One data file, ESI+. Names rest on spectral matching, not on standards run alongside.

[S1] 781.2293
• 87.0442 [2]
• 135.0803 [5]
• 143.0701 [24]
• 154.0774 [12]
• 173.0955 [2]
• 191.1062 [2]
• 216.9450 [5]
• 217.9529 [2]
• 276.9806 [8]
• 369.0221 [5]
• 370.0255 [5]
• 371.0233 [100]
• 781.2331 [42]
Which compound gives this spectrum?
Unassigned. Retention 5.0 min.

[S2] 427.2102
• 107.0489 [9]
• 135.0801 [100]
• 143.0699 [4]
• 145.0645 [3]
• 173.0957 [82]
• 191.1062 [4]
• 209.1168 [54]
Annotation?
The ion is C25H31O6+. Likely class: Benzene and substituted derivatives. Confidence 0.98. Retention 5.1 min.
Peaks:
- 209.1168 = C12H17O3+
- 191.1062 = C12H15O2+
- 173.0957 = C12H13O+
- 135.0801 = C9H11O+
- 107.0489 = C7H7O+

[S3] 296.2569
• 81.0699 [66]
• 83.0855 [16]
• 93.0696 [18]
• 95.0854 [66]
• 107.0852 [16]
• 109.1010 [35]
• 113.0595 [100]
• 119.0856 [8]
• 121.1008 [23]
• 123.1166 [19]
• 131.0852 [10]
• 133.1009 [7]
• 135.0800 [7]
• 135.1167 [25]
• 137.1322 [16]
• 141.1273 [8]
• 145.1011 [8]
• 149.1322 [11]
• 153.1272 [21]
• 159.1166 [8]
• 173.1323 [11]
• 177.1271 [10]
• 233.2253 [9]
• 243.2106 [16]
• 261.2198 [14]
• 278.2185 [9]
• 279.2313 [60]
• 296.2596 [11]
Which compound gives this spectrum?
The ion is C18H34NO2+. Confidence 1.00. Retention 5.1 min.
Peaks:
- 296.2596 = C18H34NO2+ precursor
- 279.2313 = C18H31O2+ (NH3 lost)
- 261.2198 = C18H29O+ (H2O + NH3 lost)
- 243.2106 = C18H27+ (2 H2O + NH3 lost)
- 233.2253 = C17H29+ (CH5NO2 lost)
- 159.1166 = C12H15+
- 153.1272 = C10H17O+
- 149.1322 = C11H17+
- 145.1011 = C11H13+
- 141.1273 = C9H17O+
- 137.1322 = C10H17+
- 135.1167 = C10H15+
- 135.0800 = C9H11O+
- 133.1009 = C10H13+
- 131.0852 = C10H11+
- 123.1166 = C9H15+
- 121.1008 = C9H13+
- 119.0856 = C9H11+
- 113.0595 = C6H9O2+
- 109.1010 = C8H13+
- 107.0852 = C8H11+
- 95.0854 = C7H11+
- 93.0696 = C7H9+
- 83.0855 = C6H11+
- 81.0699 = C6H9+

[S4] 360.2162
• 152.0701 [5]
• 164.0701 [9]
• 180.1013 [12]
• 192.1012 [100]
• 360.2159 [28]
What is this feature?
The ion is C21H30NO4+. Confidence 1.00. Retention 5.1 min.
Peaks:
- 360.2159 = C21H30NO4+ precursor
- 192.1012 = C11H14NO2+
- 180.1013 = C10H14NO2+
- 164.0701 = C9H10NO2+
- 152.0701 = C8H10NO2+

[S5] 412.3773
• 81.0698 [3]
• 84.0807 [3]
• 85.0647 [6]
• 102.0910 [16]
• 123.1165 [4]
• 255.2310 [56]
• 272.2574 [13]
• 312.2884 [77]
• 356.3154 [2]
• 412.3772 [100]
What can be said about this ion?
C25H50NO3+; most likely C25H49NO3 as [M+H]+. No structure assigned. Likely class: Fatty Acyls. Confidence 0.90. Retention 5.2 min.
Peaks:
- 412.3772 = C25H50NO3+ precursor
- 312.2884 = C19H38NO2+
- 272.2574 = C16H34NO2+
- 255.2310 = C16H31O2+
- 123.1165 = C9H15+
- 102.0910 = C5H12NO+
- 85.0647 = C5H9O+
Ranked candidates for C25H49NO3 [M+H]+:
- CCCCCCCCCCCCCC(=O)OCCN1C(C)(C)CC(O)CC1(C)C (in silico) (18%)
- not listed (82%)

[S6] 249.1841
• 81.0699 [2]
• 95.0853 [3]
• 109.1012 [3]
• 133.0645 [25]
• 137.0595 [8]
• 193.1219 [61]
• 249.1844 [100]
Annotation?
The ion is C16H25O2+. Confidence 1.00. Retention 5.2 min.
Peaks:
- 249.1844 = C16H25O2+ precursor
- 193.1219 = C12H17O2+ (C4H8 lost)
- 137.0595 = C8H9O2+
- 133.0645 = C9H9O+
- 109.1012 = C8H13+
- 95.0853 = C7H11+

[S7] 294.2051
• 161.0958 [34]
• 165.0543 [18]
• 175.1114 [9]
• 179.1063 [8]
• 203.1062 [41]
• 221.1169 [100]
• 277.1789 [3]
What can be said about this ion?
The ion is C17H28NO3+. Likely class: Benzene and substituted derivatives. Confidence 1.00. Retention 5.2 min.
Peaks:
- 221.1169 = C13H17O3+ (C4H11N lost)
- 179.1063 = C11H15O2+
- 175.1114 = C12H15O+
- 165.0543 = C9H9O3+
- 161.0958 = C11H13O+

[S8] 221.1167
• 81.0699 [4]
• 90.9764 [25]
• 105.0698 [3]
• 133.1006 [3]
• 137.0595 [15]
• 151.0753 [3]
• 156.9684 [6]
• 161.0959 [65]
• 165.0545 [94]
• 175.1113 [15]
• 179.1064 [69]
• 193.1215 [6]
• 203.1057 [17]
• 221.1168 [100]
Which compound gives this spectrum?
The ion is C13H17O3+. Confidence 0.99. Retention 5.2 min.
Peaks:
- 221.1168 = C13H17O3+ precursor
- 203.1057 = C13H15O2+ (H2O lost)
- 193.1215 = C12H17O2+ (CO lost)
- 179.1064 = C11H15O2+ (C2H2O lost)
- 175.1113 = C12H15O+ (CH2O2 lost)
- 165.0545 = C9H9O3+ (C4H8 lost)
- 161.0959 = C11H13O+ (C2H4O2 lost)
- 137.0595 = C8H9O2+ (C5H8O lost)

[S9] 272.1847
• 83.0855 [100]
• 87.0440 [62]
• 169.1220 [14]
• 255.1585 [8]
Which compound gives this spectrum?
The ion is C14H26NO4+. Confidence 1.00. Retention 5.2 min.
Peaks:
- 255.1585 = C14H23O4+ (NH3 lost)
- 169.1220 = C10H17O2+
- 87.0440 = C4H7O2+
- 83.0855 = C6H11+

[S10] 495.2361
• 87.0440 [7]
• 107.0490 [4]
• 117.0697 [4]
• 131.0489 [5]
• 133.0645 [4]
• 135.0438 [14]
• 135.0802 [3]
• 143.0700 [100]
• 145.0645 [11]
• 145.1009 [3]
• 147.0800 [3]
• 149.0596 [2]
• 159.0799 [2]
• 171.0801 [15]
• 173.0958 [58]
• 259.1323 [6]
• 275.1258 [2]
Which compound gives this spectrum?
The ion is C29H35O7+. Likely class: Benzene and substituted derivatives. Confidence 1.00. Retention 5.2 min.
Peaks:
- 259.1323 = C16H19O3+
- 173.0958 = C12H13O+
- 171.0801 = C12H11O+
- 145.0645 = C10H9O+
- 143.0700 = C7H11O3+
- 135.0438 = C8H7O2+
- 133.0645 = C9H9O+
- 131.0489 = C9H7O+
- 87.0440 = C4H7O2+

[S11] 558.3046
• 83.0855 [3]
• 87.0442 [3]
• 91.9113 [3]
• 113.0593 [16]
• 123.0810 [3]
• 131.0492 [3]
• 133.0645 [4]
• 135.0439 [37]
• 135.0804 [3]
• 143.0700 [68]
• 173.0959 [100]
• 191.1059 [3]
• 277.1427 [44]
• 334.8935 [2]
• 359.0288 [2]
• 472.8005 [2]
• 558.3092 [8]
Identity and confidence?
C31H44NO8+; most likely C31H40O8 as [M+NH4]+. No structure assigned. Likely class: Benzene and substituted derivatives. Confidence 0.97. Retention 5.3 min.
Peaks:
- 558.3092 = C31H44NO8+ precursor
- 277.1427 = C16H21O4+
- 173.0959 = C12H13O+
- 143.0700 = C7H11O3+
- 135.0439 = C8H7O2+
- 113.0593 = C6H9O2+
Ranked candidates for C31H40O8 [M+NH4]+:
- C=C(C)C(=O)OCC(O)COc1ccc(C(C)(C)c2ccc(OCC(COC(=O)C(=C)C)OCC)cc2)cc1 (in silico) (16%)
- C=C(C)C(=O)OCC(O)COc1c(C)cc(Cc2cc(C)c(OCC(O)COC(=O)C(=C)C)c(C)c2)cc1C (7%)
- not listed (77%)

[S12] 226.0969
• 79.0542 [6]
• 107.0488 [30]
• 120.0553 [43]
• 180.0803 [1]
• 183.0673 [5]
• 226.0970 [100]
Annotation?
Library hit: Drometrizole; C13H11N3O; [M+H]+; Cc1ccc(O)c(-n2nc3ccccc3n2)c1. Regioisomers cannot be ruled out by MS2. Retention 5.3 min.
Peaks:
- 226.0970 = C13H12N3O+ precursor
- 183.0673 = C12H9NO+•
- 120.0553 = C6H6N3+ (piece *n1nc2ccccc2n1)
- 107.0488 = C7H7O+ (piece *c1cc(C)ccc1O)
- 79.0542 = C6H7+

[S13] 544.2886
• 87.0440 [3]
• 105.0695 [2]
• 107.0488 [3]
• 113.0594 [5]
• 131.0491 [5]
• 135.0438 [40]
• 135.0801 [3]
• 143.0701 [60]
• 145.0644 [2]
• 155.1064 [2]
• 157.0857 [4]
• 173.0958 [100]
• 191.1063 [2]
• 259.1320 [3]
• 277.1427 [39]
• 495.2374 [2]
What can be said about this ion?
C30H42NO8+; most likely C30H38O8 as [M+NH4]+. No structure assigned. Likely class: Benzene and substituted derivatives. Confidence 0.96. Retention 5.3 min.
Peaks:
- 277.1427 = C16H21O4+
- 173.0958 = C12H13O+
- 157.0857 = C8H13O3+
- 143.0701 = C7H11O3+
- 135.0438 = C8H7O2+
- 131.0491 = C9H7O+
- 113.0594 = C6H9O2+
Ranked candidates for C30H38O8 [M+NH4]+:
- C=C(C)C(=O)OCC(O)COc1ccc(C(C)(C)c2ccc(OCC(COC(=O)C(=C)C)OC)cc2)cc1 (in silico) (9%)
- C=C(C)C(=O)OCC(O)COc1ccc(C(C)(C)c2ccc(OCC(COC)OC(=O)C(=C)C)cc2)cc1 (in silico) (6%)
- C=C(C)C(=O)OCC(O)COc1ccc(C(C)(C)c2ccc(OCC(O)COC(=O)C(=C)C)cc2C)cc1 (5%)
- not listed (80%)

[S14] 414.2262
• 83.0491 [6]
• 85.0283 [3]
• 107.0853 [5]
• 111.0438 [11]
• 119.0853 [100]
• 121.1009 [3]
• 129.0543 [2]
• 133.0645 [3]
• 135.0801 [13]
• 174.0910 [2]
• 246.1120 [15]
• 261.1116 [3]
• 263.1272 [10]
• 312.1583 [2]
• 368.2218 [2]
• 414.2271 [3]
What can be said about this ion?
The ion is C24H32NO5+. Confidence 0.96. Retention 5.3 min.
Peaks:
- 414.2271 = C24H32NO5+ precursor
- 263.1272 = C15H19O4+
- 246.1120 = C14H16NO3+
- 135.0801 = C9H11O+
- 119.0853 = C9H11+
- 111.0438 = C6H7O2+
- 107.0853 = C8H11+
- 83.0491 = C5H7O+

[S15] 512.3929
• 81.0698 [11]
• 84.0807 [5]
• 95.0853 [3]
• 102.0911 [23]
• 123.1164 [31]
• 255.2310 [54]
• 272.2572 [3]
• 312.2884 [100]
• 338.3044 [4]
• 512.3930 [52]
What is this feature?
Best ion formula, uncertain: C29H54NO6+. Confidence 0.77. Retention 5.3 min.
Peaks:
- 512.3930 = C29H54NO6+ precursor
- 338.3044 = C21H40NO2+
- 312.2884 = C19H38NO2+
- 255.2310 = C16H31O2+
- 123.1164 = C9H15+
- 102.0911 = C5H12NO+
- 84.0807 = C5H10N+
- 81.0698 = C6H9+

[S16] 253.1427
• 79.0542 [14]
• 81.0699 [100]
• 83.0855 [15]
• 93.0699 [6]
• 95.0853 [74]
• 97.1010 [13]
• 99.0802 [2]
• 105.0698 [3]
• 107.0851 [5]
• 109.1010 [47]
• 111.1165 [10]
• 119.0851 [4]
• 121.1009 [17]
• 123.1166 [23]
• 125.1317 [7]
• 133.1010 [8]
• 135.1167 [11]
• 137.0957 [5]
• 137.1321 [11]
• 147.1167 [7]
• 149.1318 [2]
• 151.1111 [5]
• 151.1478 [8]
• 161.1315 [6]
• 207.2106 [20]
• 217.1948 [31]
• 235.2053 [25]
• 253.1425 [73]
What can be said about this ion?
The ion is C14H21O4+. Confidence 0.99. Retention 5.4 min.
Peaks:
- 253.1425 = C14H21O4+ precursor
- 161.1315 = C12H17+ (C2H4O4 lost)
- 151.1478 = C11H19+
- 151.1111 = C10H15O+
- 147.1167 = C11H15+
- 137.1321 = C10H17+
- 137.0957 = C9H13O+
- 135.1167 = C10H15+
- 133.1010 = C10H13+
- 125.1317 = C9H17+
- 123.1166 = C9H15+
- 121.1009 = C9H13+
- 119.0851 = C9H11+
- 111.1165 = C8H15+
- 109.1010 = C8H13+
- 107.0851 = C8H11+
- 97.1010 = C7H13+
- 95.0853 = C7H11+
- 93.0699 = C7H9+
- 83.0855 = C6H11+
- 81.0699 = C6H9+
- 79.0542 = C6H7+

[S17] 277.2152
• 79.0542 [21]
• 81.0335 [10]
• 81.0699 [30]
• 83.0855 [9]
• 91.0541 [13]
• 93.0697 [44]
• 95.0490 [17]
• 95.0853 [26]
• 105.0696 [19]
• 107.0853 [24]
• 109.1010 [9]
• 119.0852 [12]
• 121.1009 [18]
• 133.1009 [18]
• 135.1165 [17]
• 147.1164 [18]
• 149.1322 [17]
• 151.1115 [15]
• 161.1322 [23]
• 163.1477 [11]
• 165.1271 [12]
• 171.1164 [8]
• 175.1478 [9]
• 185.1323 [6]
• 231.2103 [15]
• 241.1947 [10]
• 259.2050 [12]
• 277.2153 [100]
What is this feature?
The ion is C18H29O2+. Possibly formed in the source. Confidence 1.00. Retention 5.4 min.
Peaks:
- 277.2153 = C18H29O2+ precursor
- 259.2050 = C18H27O+ (H2O lost)
- 241.1947 = C18H25+ (2 H2O lost)
- 231.2103 = C17H27+ (CH2O2 lost)
- 175.1478 = C13H19+
- 165.1271 = C11H17O+
- 163.1477 = C12H19+
- 161.1322 = C12H17+
- 151.1115 = C10H15O+
- 149.1322 = C11H17+
- 147.1164 = C11H15+
- 135.1165 = C10H15+
- 133.1009 = C10H13+
- 121.1009 = C9H13+
- 119.0852 = C9H11+
- 109.1010 = C8H13+
- 107.0853 = C8H11+
- 105.0696 = C8H9+
- 95.0853 = C7H11+
- 95.0490 = C6H7O+
- 93.0697 = C7H9+
- 91.0541 = C7H7+
- 83.0855 = C6H11+
- 81.0699 = C6H9+
- 81.0335 = C5H5O+
- 79.0542 = C6H7+

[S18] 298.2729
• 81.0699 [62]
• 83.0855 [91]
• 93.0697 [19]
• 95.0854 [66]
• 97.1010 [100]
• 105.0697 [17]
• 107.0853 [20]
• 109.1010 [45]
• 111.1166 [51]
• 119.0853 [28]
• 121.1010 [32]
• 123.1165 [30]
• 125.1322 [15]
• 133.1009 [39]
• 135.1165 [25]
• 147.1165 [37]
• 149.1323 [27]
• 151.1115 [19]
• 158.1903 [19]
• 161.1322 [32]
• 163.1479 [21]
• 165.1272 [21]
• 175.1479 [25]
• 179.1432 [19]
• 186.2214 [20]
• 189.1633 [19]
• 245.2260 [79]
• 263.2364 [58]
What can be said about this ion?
The ion is C18H36NO2+. Confidence 1.00. Retention 5.4 min.
Peaks:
- 263.2364 = C18H31O+ (H2O + NH3 lost)
- 245.2260 = C18H29+ (2 H2O + NH3 lost)
- 186.2214 = C12H28N+
- 163.1479 = C12H19+
- 161.1322 = C12H17+
- 158.1903 = C10H24N+
- 151.1115 = C10H15O+
- 149.1323 = C11H17+
- 147.1165 = C11H15+
- 135.1165 = C10H15+
- 133.1009 = C10H13+
- 125.1322 = C9H17+
- 123.1165 = C9H15+
- 121.1010 = C9H13+
- 119.0853 = C9H11+
- 111.1166 = C8H15+
- 109.1010 = C8H13+
- 107.0853 = C8H11+
- 105.0697 = C8H9+
- 97.1010 = C7H13+
- 95.0854 = C7H11+
- 93.0697 = C7H9+
- 83.0855 = C6H11+
- 81.0699 = C6H9+
Ranked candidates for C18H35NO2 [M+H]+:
- CCCCCCCCCC(=O)CCCCCCCC(N)=O (in silico) (17%)
- 8-(3-octyloxiran-2-yl)octanamide, CCCCCCCCC1OC1CCCCCCCC(N)=O (4%)
- not listed (79%)

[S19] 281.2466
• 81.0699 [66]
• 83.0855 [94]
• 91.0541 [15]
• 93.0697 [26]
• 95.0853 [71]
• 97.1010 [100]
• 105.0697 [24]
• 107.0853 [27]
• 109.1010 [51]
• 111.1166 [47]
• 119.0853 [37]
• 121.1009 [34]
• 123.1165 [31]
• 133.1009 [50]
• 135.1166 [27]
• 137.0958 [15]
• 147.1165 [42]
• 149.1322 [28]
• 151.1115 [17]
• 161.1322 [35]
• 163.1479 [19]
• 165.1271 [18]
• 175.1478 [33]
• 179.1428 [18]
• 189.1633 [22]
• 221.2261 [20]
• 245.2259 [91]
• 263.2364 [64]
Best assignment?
The ion is C18H33O2+. Likely class: Fatty Acyls. Confidence 1.00. Retention 5.4 min.
Peaks:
- 263.2364 = C18H31O+ (H2O lost)
- 245.2259 = C18H29+ (2 H2O lost)
- 221.2261 = C16H29+ (C2H4O2 lost)
- 179.1428 = C12H19O+
- 165.1271 = C11H17O+
- 163.1479 = C12H19+
- 151.1115 = C10H15O+
- 149.1322 = C11H17+
- 147.1165 = C11H15+
- 137.0958 = C9H13O+
- 135.1166 = C10H15+
- 133.1009 = C10H13+
- 123.1165 = C9H15+
- 121.1009 = C9H13+
- 119.0853 = C9H11+
- 111.1166 = C8H15+
- 109.1010 = C8H13+
- 107.0853 = C8H11+
- 105.0697 = C8H9+
- 97.1010 = C7H13+
- 95.0853 = C7H11+
- 93.0697 = C7H9+
- 91.0541 = C7H7+
- 83.0855 = C6H11+
- 81.0699 = C6H9+

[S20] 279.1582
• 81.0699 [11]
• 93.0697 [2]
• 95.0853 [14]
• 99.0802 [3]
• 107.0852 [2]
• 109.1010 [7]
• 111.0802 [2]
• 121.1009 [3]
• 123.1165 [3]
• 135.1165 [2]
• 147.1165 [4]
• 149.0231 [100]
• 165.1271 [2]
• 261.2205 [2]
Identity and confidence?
Formula C16H22O4, ion [M+H]+. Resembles Dibutyl phthalate (CCCCOC(=O)c1ccccc1C(=O)OCCCC) but not peak for peak; possibly an isomer. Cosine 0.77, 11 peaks. Retention 5.5 min.
Peaks:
- 149.0231 = C8H5O3+
- 135.1165 = C10H15+
- 123.1165 = C9H15+
- 121.1009 = C9H13+
- 109.1010 = C8H13+
- 95.0853 = C7H11+
- 93.0697 = C7H9+
- 81.0699 = C6H9+

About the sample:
Organism: Homo sapiens
Instrument: Q Exactive
Material: tooth powder
Extract: methanol-water (1:1)
Clinical group: no disease reported
Method: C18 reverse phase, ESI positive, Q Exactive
Study: phase2 1000 teeth
MassIVE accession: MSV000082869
